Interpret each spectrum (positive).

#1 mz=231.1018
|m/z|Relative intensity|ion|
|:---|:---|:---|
|185.0964|100.00|C13H13O+ loss of CH2O2|
|186.0999|14.59||
|141.0702|12.41|C11H9+ loss of C3H6O3|
|170.0727|10.27|C12H10O+•|
|115.0543|9.17|C9H7+|
|153.0701|6.90|C12H9+ loss of C2H6O3|
|152.0624|6.29||
|169.0653|5.55|C12H9O+ loss of C2H6O2|
|142.0770|4.81||
|154.0773|3.90||
|128.0620|2.70||
|158.0726|2.62||
Interpretation: The ion is C14H15O3+. Estimated probability 1.00. RT 12.3 min.

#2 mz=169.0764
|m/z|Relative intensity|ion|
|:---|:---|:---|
|169.0763|100.00|C11H9N2+ precursor|
|115.0544|24.19|C9H7+ loss of C2H2N2|
|116.0572|2.43||
|89.0389|2.11|C7H5+ loss of C4H4N2|
|141.0567|1.81||
|140.0496|1.58|C10H6N+ loss of CH3N|
|142.0653|1.04|C10H8N+ loss of HCN|
|130.0078|0.59||
|167.0607|0.57||
Interpretation: Putatively Norharman (C11H8N2, [M+H]+): c1ccc2c(c1)[nH]c1cnccc12. RT 7.6 min.

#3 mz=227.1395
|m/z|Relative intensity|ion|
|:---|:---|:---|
|227.1395|100.00|C11H19N2O3+ precursor|
|86.0962|43.33|C5H12N+|
|86.0598|38.26|C4H8NO+|
|68.0491|23.73|C4H6N+|
|181.1337|13.35|C10H17N2O+ loss of CH2O2|
|153.1386|11.88|C9H17N2+ loss of C2H2O3|
|199.1447|11.57|C10H19N2O2+ loss of CO|
|70.0651|7.60||
|114.0548|6.89|C5H8NO2+|
|114.0913|5.54|C6H12NO+|
|181.0978|5.50||
|72.0439|3.74||
|136.1123|3.17|C9H14N+ loss of C2H5NO3|
|124.1116|2.82||
|125.0713|2.34||
|209.1286|2.21||
|87.1004|2.17||
|87.0635|1.80||
|154.1431|1.68||
|182.1376|1.67||
|171.0444|1.60||
Interpretation: Putatively cyclo(L-Leu-L-4-Hyp) (C11H18N2O3, [M+H]+): OC1CC2C(=O)NC(CC(C)C)C(=O)N2C1 Stereochemistry is not determined. RT 7.0 min.

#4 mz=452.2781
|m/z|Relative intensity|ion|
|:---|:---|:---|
|311.2587|100.00|C19H35O3+|
|312.2617|23.00||
|297.2448|10.57||
|69.0694|5.38|C5H9+|
|81.0695|3.98||
Interpretation: LPE 16:1, C21H42NO7P, [M+H]+; lysophosphatidylethanolamine by its class-specific fragments. RT 15.0 min.

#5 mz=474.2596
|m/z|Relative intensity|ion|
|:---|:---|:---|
|164.0085|100.00|C2H8NNaO4P+|
|311.2586|88.67|C19H35O3+|
|431.2171|87.99|C19H37NaO7P+ loss of C2H5N|
|120.9661|55.22||
|432.2213|20.36||
|312.2618|19.89||
|474.2584|18.25|C21H42NNaO7P+ precursor|
|333.2401|11.94|C19H34NaO3+|
|79.0542|6.89|C6H7+|
|69.0700|6.62|C5H9+|
|81.0695|6.54|C6H9+|
|145.9972|6.15|C2H6NNaO3P+|
|95.0858|5.48|C7H11+|
Interpretation: Ion C21H42NNaO7P+, likely [M+Na]+ of C21H42NO7P; structure open. Estimated probability 0.99. RT 15.2 min.

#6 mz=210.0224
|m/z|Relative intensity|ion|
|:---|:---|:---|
|210.0228|100.00|C9H8NO3S+ precursor|
|192.0121|99.80|C9H6NO2S+ loss of H2O|
|164.0170|62.11|C8H6NOS+ loss of CH2O2|
|136.0220|33.11|C7H6NS+ loss of C2H2O3|
|109.0109|32.18|C6H5S+|
|193.0147|9.72||
|92.0499|6.62|C6H6N+|
|65.0384|6.09|C5H5+|
|77.0387|5.22|C6H5+|
|165.0220|4.68||
|117.0127|4.66||
|135.0235|4.63||
|166.0123|3.97||
|137.0260|3.42||
Interpretation: Ion C9H8NO3S+, likely [M+H]+ of C9H7NO3S; structure open. Estimated probability 0.96. RT 7.4 min.
Ranked candidates for C9H7NO3S [M+H]+: 2-(2-oxo-1,3-benzothiazol-3-yl)acetic acid, O=C(O)Cn1c(=O)sc2ccccc21 0.17 | 2-(2-thiophen-2-yl-1,3-oxazol-4-yl)acetic acid, O=C(O)Cc1coc(-c2cccs2)n1 0.09 | something else 0.74

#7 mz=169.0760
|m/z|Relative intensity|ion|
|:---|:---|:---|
|169.0764|100.00|C11H9N2+ precursor|
|115.0544|36.43|C9H7+ loss of C2H2N2|
|116.0570|3.90||
|141.0576|3.40||
|89.0383|3.37|C7H5+ loss of C4H4N2|
|140.0497|3.07|C10H6N+ loss of CH3N|
|142.0649|2.52|C10H8N+ loss of HCN|
Interpretation: Level 2: Norharman | C11H8N2 | [M+H]+ | c1ccc2c(c1)[nH]c1cnccc12 Alternative with the same formula: Carboline (c1ccc2c(c1)[nH]c1ncccc12). RT 7.5 min.

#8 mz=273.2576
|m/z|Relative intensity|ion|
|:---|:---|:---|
|149.1327|100.00|C11H17+|
|95.0857|87.21|C7H11+|
|81.0697|76.46|C6H9+|
|109.1015|72.90|C8H13+|
|273.2580|72.56|C20H33+ precursor|
|217.1953|70.95|C16H25+ loss of C4H8|
|107.0856|70.41|C8H11+|
|123.1170|68.95|C9H15+|
|161.1327|67.38|C12H17+|
|121.1014|62.84|C9H13+|
|163.1484|60.25|C12H19+|
|93.0701|49.93|C7H9+|
|91.0543|46.97|C7H7+|
|105.0702|45.83|C8H9+|
|135.1171|45.41|C10H15+|
|189.1642|39.94|C14H21+ loss of C6H12|
|119.0857|39.53|C9H11+|
|177.1643|34.16|C13H21+ loss of C7H12|
|175.1485|32.71|C13H19+ loss of C7H14|
|203.1798|30.59|C15H23+ loss of C5H10|
|147.1168|30.08|C11H15+|
|79.0540|28.78|C6H7+|
|69.0697|28.44|C5H9+|
|67.0542|28.17|C5H7+|
|137.1324|23.62|C10H17+|
|133.1015|19.10|C10H13+|
|191.1797|18.62|C14H23+ loss of C6H10|
|77.0382|18.29|C6H5+|
|83.0853|14.83|C6H11+|
|151.1472|13.46|C11H19+|
|97.1015|13.00|C7H13+|
|150.1361|11.36||
|164.1513|9.61||
|122.1049|9.28||
|218.1981|9.01||
|162.1358|8.65||
Interpretation: The ion is C20H33+. Estimated probability 1.00. RT 18.6 min.

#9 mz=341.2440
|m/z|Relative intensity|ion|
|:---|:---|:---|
|171.1494|100.00|C9H19N2O+|
|154.1227|90.14|C9H16NO+|
|172.1521|11.38||
|155.1264|8.40||
|323.2343|7.73|C18H31N2O3+ loss of H2O|
|67.0540|7.42|C5H7+|
|305.2218|7.11|C18H29N2O2+ loss of 2 H2O|
|109.1016|5.29|C8H13+|
|153.1393|4.54|C9H17N2+|
|171.1009|4.16|C9H15O3+|
|91.0546|3.87||
|172.1345|3.34||
|69.0694|2.85||
|137.0957|2.78||
|306.2068|2.68||
Interpretation: Ion C18H33N2O4+, likely [M+H]+ of C18H32N2O4; structure open. Estimated probability 0.87. RT 9.6 min.

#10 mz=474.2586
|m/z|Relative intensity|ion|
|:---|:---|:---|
|311.2577|100.00|C19H35O3+|
|431.2159|95.56|C19H37NaO7P+ loss of C2H5N|
|164.0079|82.42|C2H8NNaO4P+|
|120.9661|54.39||
|432.2198|24.23||
|312.2607|23.60||
|474.2594|20.92|C21H42NNaO7P+ precursor|
|333.2391|8.97|C19H34NaO3+|
|69.0696|8.47|C5H9+|
|95.0852|8.45|C7H11+|
|81.0698|8.10|C6H9+|
|79.0539|5.79|C6H7+|
|83.0848|5.36|C6H11+|
|67.0540|5.22|C5H7+|
Interpretation: Ion C21H42NNaO7P+, likely [M+Na]+ of C21H42NO7P; structure open. Estimated probability 0.99. RT 15.2 min.

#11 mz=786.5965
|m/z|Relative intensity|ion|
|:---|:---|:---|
|184.0734|100.00|C5H15NO4P+|
|86.0960|13.76|C5H12N+|
|124.9996|11.90|C2H6O4P+|
|185.0768|5.62||
|786.5992|5.25|C44H85NO8P+ precursor|
Interpretation: The ion is C44H85NO8P+. Estimated probability 1.00. RT 17.3 min.

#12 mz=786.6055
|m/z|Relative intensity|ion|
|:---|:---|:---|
|184.0736|100.00|C5H15NO4P+|
|86.0963|12.17|C5H12N+|
|124.9998|11.69|C2H6O4P+|
|786.6006|5.62|C44H85NO8P+ precursor|
|185.0774|5.06||
Interpretation: Level 3: PC 36:2 | C44H84NO8P | [M+H]+. RT 18.0 min.

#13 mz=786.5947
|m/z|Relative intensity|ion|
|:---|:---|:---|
|184.0739|100.00|C5H15NO4P+|
|86.0963|15.60|C5H12N+|
|125.0001|14.81|C2H6O4P+|
|185.0772|6.35||
|786.6019|6.15|C44H85NO8P+ precursor|
Interpretation: The ion is C44H85NO8P+. Estimated probability 1.00. RT 17.4 min.

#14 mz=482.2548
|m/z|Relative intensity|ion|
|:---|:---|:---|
|482.2534|100.00|C28H36NO6+ precursor|
|191.1791|43.63|C14H23+|
|422.2319|33.52|C26H32NO4+ loss of C2H4O2|
|464.2418|11.46|C28H34NO5+ loss of H2O|
|424.2120|10.90|C25H30NO5+ loss of C3H6O|
|423.2357|9.13||
|192.1840|9.00||
|198.0554|8.98|C12H8NO2+|
|95.0850|8.00|C7H11+|
|184.0386|7.51|C11H6NO2+|
|425.2185|7.46|C25H31NO5+•|
|109.1010|6.94|C8H13+|
|188.0352|6.77|C10H6NO3+|
|93.0699|5.25|C7H9+|
Interpretation: Formula only (level 4): ion C28H36NO6+; adduct uncertain. RT 15.0 min.

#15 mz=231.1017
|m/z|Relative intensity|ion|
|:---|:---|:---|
|185.0964|100.00|C13H13O+ loss of CH2O2|
|186.0998|14.44||
|170.0726|10.58|C12H10O+•|
|141.0700|10.18|C11H9+ loss of C3H6O3|
|115.0544|9.22|C9H7+|
|153.0694|6.76|C12H9+ loss of C2H6O3|
|152.0624|6.45||
|169.0647|6.18|C12H9O+ loss of C2H6O2|
|142.0771|4.54||
|154.0773|3.98||
|158.0724|2.81||
|128.0621|2.80||
Interpretation: The ion is C14H15O3+. Estimated probability 1.00. RT 12.3 min.

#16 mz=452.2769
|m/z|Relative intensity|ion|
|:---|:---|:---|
|311.2589|100.00|C19H35O3+|
|312.2621|22.30||
|297.2442|14.53|C18H33O3+|
|370.2341|8.00|C16H37NO6P+ loss of C5H6O|
|69.0696|5.87|C5H9+|
|83.0849|5.17|C6H11+|
|298.2483|4.32||
|81.0697|3.56||
|237.2218|3.14||
|67.0541|3.11||
Interpretation: [M+H]+ of LPE 16:1, C21H42NO7P (rule-based lipid annotation). RT 15.1 min.

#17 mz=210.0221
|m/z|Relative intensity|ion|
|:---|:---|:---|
|192.0116|100.00|C9H6NO2S+ loss of H2O|
|210.0222|90.33|C9H8NO3S+ precursor|
|164.0166|61.91|C8H6NOS+ loss of CH2O2|
|109.0106|39.45|C6H5S+|
|136.0220|31.08|C7H6NS+ loss of C2H2O3|
|193.0149|9.50||
|92.0501|7.85|C6H6N+|
|165.0200|7.81||
|135.0229|7.40||
|77.0385|5.02|C6H5+|
|194.0072|4.50||
Interpretation: Ion C9H8NO3S+, likely [M+H]+ of C9H7NO3S; structure open. Estimated probability 0.96. RT 7.5 min.
Ranked candidates for C9H7NO3S [M+H]+: 2-(2-oxo-1,3-benzothiazol-3-yl)acetic acid, O=C(O)Cn1c(=O)sc2ccccc21 0.17 | 2-(2-thiophen-2-yl-1,3-oxazol-4-yl)acetic acid, O=C(O)Cc1coc(-c2cccs2)n1 0.09 | something else 0.74

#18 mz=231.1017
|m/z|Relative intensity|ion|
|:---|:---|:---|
|185.0963|100.00|C13H13O+ loss of CH2O2|
|186.1000|14.70||
|170.0725|10.93|C12H10O+•|
|141.0704|10.57|C11H9+ loss of C3H6O3|
|115.0542|10.46|C9H7+|
|153.0696|8.00|C12H9+ loss of C2H6O3|
|171.0445|6.59|C11H7O2+ loss of C3H8O|
|152.0622|6.45||
|142.0770|5.30||
|154.0780|4.96||
|169.0646|3.96||
|188.0700|3.61||
|158.0730|3.42||
|128.0627|2.77||
|155.0847|2.74||
Interpretation: The ion is C14H15O3+. Estimated probability 1.00. RT 12.3 min.

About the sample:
Listed for the study as a whole: Alphaproteobacteria, Gammaproteobacteria, Epsilonproteobacteria, Rubrobacteridae
Acquired on: maXis
Preparation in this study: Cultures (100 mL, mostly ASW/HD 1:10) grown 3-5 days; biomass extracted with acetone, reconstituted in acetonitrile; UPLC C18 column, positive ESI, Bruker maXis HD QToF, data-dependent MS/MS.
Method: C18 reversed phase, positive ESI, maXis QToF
Extract: acetone extract of biomass
Material: bacterial cells
Dataset: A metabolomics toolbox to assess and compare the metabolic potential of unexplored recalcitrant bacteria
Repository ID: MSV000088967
